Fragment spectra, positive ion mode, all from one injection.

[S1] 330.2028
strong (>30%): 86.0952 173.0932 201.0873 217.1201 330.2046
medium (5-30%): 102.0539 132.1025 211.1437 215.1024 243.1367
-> Likely formula C15H27N3O5 ([M+H]+, ion C15H28N3O5+). Confidence 0.96. Retention time: 113 s.
Peak formulas, by exact mass: 330.2046: precursor; 217.1201: C9H17N2O4+; 215.1024: C9H15N2O4+; 211.1437: C11H19N2O2+; 201.0873: C8H13N2O4+; 173.0932: C7H13N2O3+; 132.1025: C6H14NO2+; 102.0539: C4H8NO2+; 86.0952: C5H12N+
Chance of each structure for C15H27N3O5 [M+H]+: Ile-Pro-Thr, CCC(C)C(N)C(=O)N1CCCC1C(=O)NC(C(=O)O)C(C)O, p=20%; Leu-Pro-Thr, CC(C)CC(N)C(=O)N1CCCC1C(=O)NC(C(=O)O)C(C)O, p=6%; Ile-Thr-Pro, CCC(C)C(N)C(=O)NC(C(=O)N1CCCC1C(=O)O)C(C)O, p=3%; something else, p=71%

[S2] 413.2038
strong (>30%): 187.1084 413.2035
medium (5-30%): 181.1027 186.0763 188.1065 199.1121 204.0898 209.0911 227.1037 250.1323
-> Likely formula C18H28N4O7 ([M+H]+, ion C18H29N4O7+). Confidence 0.93. Retention time: 87 s.
Peak formulas, by exact mass: 413.2035: precursor; 250.1323: C16H16N3+; 227.1037: C10H15N2O4+; 209.0911: C10H13N2O3+; 199.1121: C14H15O+; 188.1065: C12H14NO+; 187.1084: C8H15N2O3+; 186.0763: C8H12NO4+; 181.1027: C14H13+
Chance of each structure for C18H28N4O7 [M+H]+: CC(NC(=O)C1CCCN1C(=O)C(CCC(=O)O)NC(=O)C1CCCN1)C(=O)O (in silico), p=16%; something else, p=84%

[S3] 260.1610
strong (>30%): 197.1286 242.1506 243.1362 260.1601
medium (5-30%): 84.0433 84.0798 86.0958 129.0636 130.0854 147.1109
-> Likely formula C11H21N3O4 ([M+H]+, ion C11H22N3O4+). Confidence 0.94. Retention time: 70 s.
Peak formulas, by exact mass: 260.1601: precursor; 242.1506: C11H20N3O3+ (loss of H2O); 197.1286: C10H17N2O2+ (loss of CH5NO2); 130.0854: C6H12NO2+; 86.0958: C5H12N+; 84.0798: C5H10N+; 84.0433: C4H6NO+

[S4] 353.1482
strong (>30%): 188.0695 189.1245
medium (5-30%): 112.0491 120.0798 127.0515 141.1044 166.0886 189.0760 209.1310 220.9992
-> Ion formula C18H22N2NaO4+; adduct and structure open. Another ion of the same compound would help confirm this. Confidence 0.93. Retention time: 71 s.
Peak formulas, by exact mass: 120.0798: C8H10N+

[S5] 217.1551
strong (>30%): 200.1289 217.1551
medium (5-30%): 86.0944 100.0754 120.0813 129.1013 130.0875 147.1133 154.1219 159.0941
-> Likely formula C10H20N2O3 ([M+H]+, ion C10H21N2O3+). Likely class: Carboxylic acids and derivatives. Confidence 0.95. Retention time: 95 s.
Peak formulas, by exact mass: 217.1551: precursor; 200.1289: C10H18NO3+ (loss of NH3); 154.1219: C9H16NO+ (loss of CH5NO2); 147.1133: C6H15N2O2+ (loss of C4H6O); 130.0875: C6H12NO2+ (loss of C4H9NO); 129.1013: C6H13N2O+ (loss of C4H8O2); 120.0813: C8H10N+ (loss of C2H11NO3); 100.0754: C5H10NO+
Chance of each structure for C10H20N2O3 [M+H]+: 2-(5-aminopentanoylamino)-3-methylbutanoic acid, CC(C)C(NC(=O)CCCCN)C(=O)O, p=34%; something else, p=66%

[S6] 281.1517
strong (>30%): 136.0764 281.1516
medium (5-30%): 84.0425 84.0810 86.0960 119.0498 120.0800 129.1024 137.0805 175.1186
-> Formula C14H20N2O4, ion [M+H]+. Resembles Tyrosyl-Valine (CC(C)C(NC(=O)C(N)Cc1ccc(O)cc1)C(=O)O) but not peak for peak; possibly an isomer. Class: Organic acids and derivatives > Carboxylic acids and derivatives. Retention time: 102 s.
Peak formulas, by exact mass: 281.1516: precursor; 136.0764: C8H10NO+; 129.1024: C6H13N2O+; 120.0800: C8H10N+; 119.0498: C8H7O+; 86.0960: C5H12N+; 84.0810: C5H10N+

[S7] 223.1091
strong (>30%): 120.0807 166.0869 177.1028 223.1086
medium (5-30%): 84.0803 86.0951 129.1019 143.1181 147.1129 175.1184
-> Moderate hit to Glycyl-L-phenylalanine, NCC(=O)NC(Cc1ccccc1)C(=O)O; C11H14N2O3 as [M+H]+. The formula is firmer than the structure. Retention time: 107 s.
Peak formulas, by exact mass: 223.1086: precursor; 177.1028: C10H13N2O+ (loss of CH2O2); 166.0869: C9H12NO2+ (loss of C2H3NO); 120.0807: C8H10N+

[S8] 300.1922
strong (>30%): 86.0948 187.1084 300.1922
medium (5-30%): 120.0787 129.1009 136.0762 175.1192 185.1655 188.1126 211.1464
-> Likely formula C14H25N3O4 ([M+H]+, ion C14H26N3O4+). Confidence 0.94. Retention time: 113 s.
Peak formulas, by exact mass: 300.1922: precursor; 187.1084: C8H15N2O3+; 185.1655: C10H21N2O+; 136.0762: C8H10NO+
Chance of each structure for C14H25N3O4 [M+H]+: Ile-Pro-Ala, CCC(C)C(N)C(=O)N1CCCC1C(=O)NC(C)C(=O)O, p=14%; Leu-Pro-Ala, CC(C)CC(N)C(=O)N1CCCC1C(=O)NC(C)C(=O)O, p=10%; something else, p=76%

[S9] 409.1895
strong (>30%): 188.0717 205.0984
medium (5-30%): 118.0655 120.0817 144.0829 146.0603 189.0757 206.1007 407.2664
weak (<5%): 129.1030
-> Ion formula C22H25N4O4+; adduct and structure open. Likely class: Indoles and derivatives. Confidence 0.99. Retention time: 109 s.
Peak formulas, by exact mass: 205.0984: C11H13N2O2+; 188.0717: C11H10NO2+; 146.0603: C9H8NO+; 129.1030: C6H13N2O+; 120.0817: C8H10N+; 118.0655: C8H8N+

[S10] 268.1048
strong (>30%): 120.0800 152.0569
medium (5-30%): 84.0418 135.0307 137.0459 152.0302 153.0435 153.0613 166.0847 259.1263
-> Likely formula C10H13N5O4 ([M+H]+, ion C10H14N5O4+). Confidence 1.00. Retention time: 75 s.
Peak formulas, by exact mass: 152.0569: C5H6N5O+; 137.0459: C5H5N4O+; 135.0307: C5H3N4O+; 120.0800: C8H10N+
Chance of each structure for C10H13N5O4 [M+H]+: 2'-Deoxyguanosine, N=c1nc(O)c2ncn(C3CC(O)C(CO)O3)c2[nH]1, p=17%; Nn1cnc2c(ncn2C2CC(O)C(CO)O2)c1=O, p=14%; Nc1nc(=O)c2ncn(C3OC(CO)CC3O)c2[nH]1, p=12%; Oxetanocin G, N=c1nc(O)c2ncn(C3OC(CO)C3CO)c2[nH]1, p=9%; something else, p=48%

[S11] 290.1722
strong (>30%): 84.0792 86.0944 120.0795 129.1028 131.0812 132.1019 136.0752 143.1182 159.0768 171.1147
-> Likely formula C12H23N3O5 ([M+H]+, ion C12H24N3O5+). Confidence 0.91. Retention time: 106 s.
Peak formulas, by exact mass: 159.0768: C6H11N2O3+; 143.1182: C7H15N2O+; 136.0752: C8H10NO+; 132.1019: C6H14NO2+; 131.0812: C5H11N2O2+; 129.1028: C6H13N2O+; 120.0795: C8H10N+

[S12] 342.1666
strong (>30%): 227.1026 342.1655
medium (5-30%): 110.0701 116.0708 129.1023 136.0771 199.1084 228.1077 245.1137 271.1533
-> Likely formula C15H23N3O6 ([M+H]+, ion C15H24N3O6+). Confidence 0.93. Retention time: 96 s.
Peak formulas, by exact mass: 342.1655: precursor; 271.1533: C14H23O5+ (loss of CHN3O); 245.1137: C10H17N2O5+ (loss of C5H7NO); 227.1026: C10H15N2O4+; 199.1084: C9H15N2O3+; 129.1023: C6H13N2O+; 116.0708: C5H10NO2+; 110.0701: C5H8N3+
Chance of each structure for C15H23N3O6 [M+H]+: Pro-Glu-Pro, O=C(O)CCC(NC(=O)C1CCCN1)C(=O)N1CCCC1C(=O)O, p=24%; something else, p=76%

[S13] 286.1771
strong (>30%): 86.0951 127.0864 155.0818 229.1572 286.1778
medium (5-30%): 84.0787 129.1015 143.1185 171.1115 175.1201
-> Likely formula C13H23N3O4 ([M+H]+, ion C13H24N3O4+). Confidence 0.97. Retention time: 115 s.
Peak formulas, by exact mass: 286.1778: precursor; 171.1115: C8H15N2O2+; 155.0818: C7H11N2O2+; 143.1185: C7H15N2O+; 129.1015: C6H13N2O+; 127.0864: C6H11N2O+

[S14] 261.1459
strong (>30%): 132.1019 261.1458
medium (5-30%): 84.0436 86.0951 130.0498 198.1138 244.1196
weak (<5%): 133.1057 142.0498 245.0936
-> Neutral formula C11H20N2O5 ([M+H]+); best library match gamma-Glutamylleucine, SMILES CC(C)CC(NC(=O)CCC(N)C(=O)O)C(=O)O. Regioisomers cannot be ruled out by MS2. Retention time: 115 s.
Peak formulas, by exact mass: 261.1458: precursor; 244.1196: C11H18NO5+ (loss of NH3); 198.1138: C10H16NO3+ (loss of CH5NO2); 142.0498: C6H8NO3+; 132.1019: C6H14NO2+; 130.0498: C5H8NO3+; 86.0951: C5H12N+; 84.0436: C4H6NO+

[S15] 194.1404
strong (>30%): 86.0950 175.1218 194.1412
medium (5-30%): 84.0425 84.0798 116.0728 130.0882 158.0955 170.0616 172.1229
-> Unassigned. Retention time: 95 s.

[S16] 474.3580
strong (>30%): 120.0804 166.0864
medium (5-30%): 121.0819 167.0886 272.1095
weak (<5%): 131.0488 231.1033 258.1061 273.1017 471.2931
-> Ion formula C29H48NO4+; adduct and structure open. Likely class: Carboxylic acids and derivatives. Confidence 0.90. Retention time: 73 s.
Peak formulas, by exact mass: 166.0864: C9H12NO2+; 120.0804: C8H10N+

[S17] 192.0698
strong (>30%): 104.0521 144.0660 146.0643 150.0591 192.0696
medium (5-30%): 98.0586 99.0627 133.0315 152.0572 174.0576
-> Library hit: N-acetyl-dl-methionine; C7H13NO3S; [M+H]+; C(CCSC)(N=C(C)O)C(=O)O. Could also be CCCC(=O)NC(CS)C(=O)O. Retention time: 115 s.
Peak formulas, by exact mass: 192.0696: precursor; 174.0576: C7H12NO2S+ (loss of H2O); 150.0591: C5H12NO2S+ (loss of C2H2O); 146.0643: C6H12NOS+ (loss of CH2O2); 144.0660: C6H10NO3+ (loss of CH4S); 133.0315: C5H9O2S+ (loss of C2H5NO); 104.0521: C4H10NS+ (loss of C3H4O3)

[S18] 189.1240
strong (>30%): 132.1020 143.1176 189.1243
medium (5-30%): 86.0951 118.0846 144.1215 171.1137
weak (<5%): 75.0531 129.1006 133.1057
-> Neutral formula C8H16N2O3 ([M+H]+); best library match Gly-Leu, SMILES CC(C)CC(NC(=O)CN)C(=O)O. Regioisomers cannot be ruled out by MS2. Retention time: 79 s.
Peak formulas, by exact mass: 189.1243: precursor; 171.1137: C8H15N2O2+ (loss of H2O); 143.1176: C7H15N2O+ (loss of CH2O2); 132.1020: C6H14NO2+ (loss of C2H3NO)

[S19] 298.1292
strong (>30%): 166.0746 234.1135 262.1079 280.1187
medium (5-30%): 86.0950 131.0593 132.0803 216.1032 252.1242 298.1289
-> Ion formula C14H20NO6+; adduct and structure open. Confidence 0.91. Retention time: 90 s.
Peak formulas, by exact mass: 298.1289: precursor; 280.1187: C14H18NO5+ (loss of H2O); 262.1079: C14H16NO4+ (loss of 2 H2O); 252.1242: C13H18NO4+ (loss of CH2O2); 234.1135: C13H16NO3+ (loss of CH2O2 + H2O); 216.1032: C13H14NO2+ (loss of CH6O4); 132.0803: C9H10N+

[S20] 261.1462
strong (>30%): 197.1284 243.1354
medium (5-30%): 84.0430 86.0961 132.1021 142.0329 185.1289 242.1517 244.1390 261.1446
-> Likely formula C11H20N2O5 ([M+H]+, ion C11H21N2O5+). Likely class: Carboxylic acids and derivatives. Confidence 0.97. Retention time: 89 s.
Peak formulas, by exact mass: 261.1446: precursor; 243.1354: C11H19N2O4+ (loss of H2O); 197.1284: C10H17N2O2+ (loss of CH2O2 + H2O); 185.1289: C9H17N2O2+ (loss of C2H4O3); 132.1021: C6H14NO2+; 86.0961: C5H12N+
Chance of each structure for C11H20N2O5 [M+H]+: Glu-Leu, CC(C)CC(NC(=O)C(N)CCC(=O)O)C(=O)O, p=17%; glutamylisoleucine, CCC(C)C(NC(=O)C(N)CCC(=O)O)C(=O)O, p=14%; gamma-Glutamylleucine, CC(C)CC(NC(=O)CCC(N)C(=O)O)C(=O)O, p=5%; something else, p=64%

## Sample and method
Sample origin: Mus musculus
MS platform: maXis
Preparation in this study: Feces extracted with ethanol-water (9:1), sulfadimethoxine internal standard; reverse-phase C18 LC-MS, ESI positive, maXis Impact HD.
Time: 11 months
Method: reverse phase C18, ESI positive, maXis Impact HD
Extract: ethanol-water (9:1)
Health: obese no IgA
Antibiotics: none
Treatment: high-fat diet
Material: feces
Strain: C57Bl/6
Genotype: Iga knockout
Study: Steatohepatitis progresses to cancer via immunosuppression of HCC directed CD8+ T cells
